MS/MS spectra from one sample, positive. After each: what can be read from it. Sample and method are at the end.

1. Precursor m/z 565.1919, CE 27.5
181.0497:100[C9H9O4+] 167.0706:42[C9H11O3+] 135.0443:41[C8H7O2+] 385.1288:40[C21H21O7+ (C6H12O6 lost)] 317.0660:36[C16H13O7+] 233.0812:35[C13H13O4+] 201.0548:30[C12H9O3+] 155.0704:21[C8H11O3+] 403.1396:19[C21H23O8+ (C6H10O5 lost)] 85.0291:19[C4H5O2+] 263.0918:18[C14H15O5+] 173.0599:17[C11H9O2+] 187.0755:17[C12H11O2+] 129.0701:17[C10H9+] 157.0651:14[C11H9O+] 231.0656:14[C13H11O4+] 203.0707:13[C12H11O3+] 149.0235:13[C8H5O3+] 219.0656:12[C12H11O4+] 81.0343:11[C5H5O+] 125.0602:10[C7H9O2+] 69.0344:10[C4H5O+]
Composition C27H33O13+; not identified further. Likely class: Lignan glycosides.

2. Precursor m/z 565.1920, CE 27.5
181.0498:100[C9H9O4+] 167.0706:98[C9H11O3+] 249.0762:25[C13H13O5+] 235.0967:24[C13H15O4+] 317.0661:21[C16H13O7+] 189.0550:21[C11H9O3+] 385.1289:20[C21H21O7+ (C6H12O6 lost)] 231.0655:19[C13H11O4+] 85.0292:17[C4H5O2+] 263.0919:17[C14H15O5+] 173.0601:17[C11H9O2+] 135.0444:16[C8H7O2+] 201.0549:14[C12H9O3+] 125.0601:13[C7H9O2+] 203.0703:12[C12H11O3+] 157.0651:12[C11H9O+] 367.1179:11[C21H19O6+ (C6H14O7 lost)] 81.0343:10[C5H5O+] 219.0655:9[C12H11O4+] 152.0470:8 139.0754:8[C8H11O2+] 127.0394:7[C6H7O3+]
Composition C27H33O13+; not identified further. Likely class: Lignan glycosides.

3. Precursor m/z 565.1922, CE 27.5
181.0497:100[C9H9O4+] 167.0706:48[C9H11O3+] 135.0443:45[C8H7O2+] 385.1283:42[C21H21O7+ (C6H12O6 lost)] 233.0811:38[C13H13O4+] 201.0549:34[C12H9O3+] 155.0704:24[C8H11O3+] 263.0916:21[C14H15O5+] 129.0701:20[C10H9+] 85.0291:20[C4H5O2+] 403.1386:19[C21H23O8+ (C6H10O5 lost)] 173.0602:19[C11H9O2+] 187.0757:18[C12H11O2+] 149.0237:15[C8H5O3+] 157.0651:15[C11H9O+] 231.0651:14[C13H11O4+] 203.0704:14[C12H11O3+] 125.0600:13[C7H9O2+] 219.0655:13[C12H11O4+] 81.0343:12[C5H5O+] 218.0580:11[C12H10O4+•] 355.1173:10[C20H19O6+]
Composition C27H33O13+; not identified further. Likely class: Lignan glycosides.

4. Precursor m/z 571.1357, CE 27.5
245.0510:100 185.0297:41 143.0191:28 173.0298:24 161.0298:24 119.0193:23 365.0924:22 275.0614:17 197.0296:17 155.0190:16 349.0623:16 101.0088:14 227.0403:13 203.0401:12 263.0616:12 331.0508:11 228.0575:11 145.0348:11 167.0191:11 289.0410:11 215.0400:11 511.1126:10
No annotation.

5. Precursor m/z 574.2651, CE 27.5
187.0392:100[C11H7O3+] 424.2122:57[C25H30NO5+ (C5H10O5 lost)] 406.2015:46[C25H28NO4+ (C5H12O6 lost)] 79.0550:26[C6H7+] 107.0860:23[C8H11+] 246.1855:23[C16H24NO+] 380.2221:18[C24H30NO3+ (C6H10O7 lost)] 105.0704:16[C8H9+] 67.0551:14[C5H7+] 556.2559:14[C30H38NO9+ (H2O lost)] 72.0816:13[C4H10N+] 91.0549:11[C7H7+] 161.0598:9[C10H9O2+] 139.0993:7 71.0737:6 201.0547:6[C12H9O3+] 145.1014:5[C11H13+] 239.0704:5[C15H11O3+] 538.2430:5 267.1021:5[C17H15O3+] 173.0962:5[C12H13O+] 93.0706:5[C7H9+]
Composition C30H40NO10+; not identified further.

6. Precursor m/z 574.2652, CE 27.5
424.2122:100[C25H30NO5+ (C5H10O5 lost)] 406.2016:62[C25H28NO4+ (C5H12O6 lost)] 201.0549:37[C12H9O3+] 67.0551:36[C5H7+] 556.2547:35[C30H38NO9+ (H2O lost)] 72.0816:26[C4H10N+] 157.0649:26[C11H9O+] 79.0550:23[C6H7+] 221.0962:17[C16H13O+] 129.0702:17[C10H9+] 335.1275:17[C21H19O4+] 206.1542:17[C13H20NO+] 267.1018:15[C17H15O3+] 91.0549:14[C7H7+] 174.0677:14[C11H10O2+•] 189.0547:13[C11H9O3+] 211.0756:12[C14H11O2+] 145.0649:12[C10H9O+] 193.1017:11[C15H13+] 239.0703:11[C15H11O3+] 317.1174:11 380.2224:11[C24H30NO3+ (C6H10O7 lost)]
Composition C30H40NO10+; not identified further.

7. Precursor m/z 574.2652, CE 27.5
187.0392:100[C11H7O3+] 424.2121:44[C25H30NO5+ (C5H10O5 lost)] 406.2015:41[C25H28NO4+ (C5H12O6 lost)] 151.0392:30[C8H7O3+] 79.0550:20[C6H7+] 105.0704:17[C8H9+] 556.2545:15[C30H38NO9+ (H2O lost)] 380.2224:13[C24H30NO3+ (C6H10O7 lost)] 107.0860:12[C8H11+] 67.0551:12[C5H7+] 161.0598:11[C10H9O2+] 72.0816:11[C4H10N+] 91.0549:9[C7H7+] 246.1856:8[C16H24NO+] 538.2437:7[C30H36NO8+ (2 H2O lost)] 145.1013:5[C11H13+] 201.0548:5[C12H9O3+] 173.0236:5 546.2134:5 139.0994:5 267.1020:5[C17H15O3+] 131.0856:4[C10H11+]
Composition C30H40NO10+; not identified further.

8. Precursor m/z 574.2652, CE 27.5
151.0393:100[C8H7O3+] 187.0393:99[C11H7O3+] 406.2018:41[C25H28NO4+ (C5H12O6 lost)] 424.2124:34[C25H30NO5+ (C5H10O5 lost)] 105.0705:13[C8H9+] 556.2556:12[C30H38NO9+ (H2O lost)] 79.0550:12[C6H7+] 546.2130:11 161.0600:10[C10H9O2+] 91.0549:10[C7H7+] 380.2223:9[C24H30NO3+ (C6H10O7 lost)] 72.0816:9[C4H10N+] 145.1014:8[C11H13+] 67.0551:7[C5H7+] 107.0860:7[C8H11+] 173.0236:6 246.1854:5[C16H24NO+] 131.0860:5[C10H11+] 117.0703:5[C9H9+] 239.0703:5[C15H11O3+] 147.1169:5[C11H15+] 335.1274:4
Composition C30H40NO10+; not identified further.

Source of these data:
Organism listed for the study: Zanthoxylum armatum
Mass spectrometer: Q Exactive
Study: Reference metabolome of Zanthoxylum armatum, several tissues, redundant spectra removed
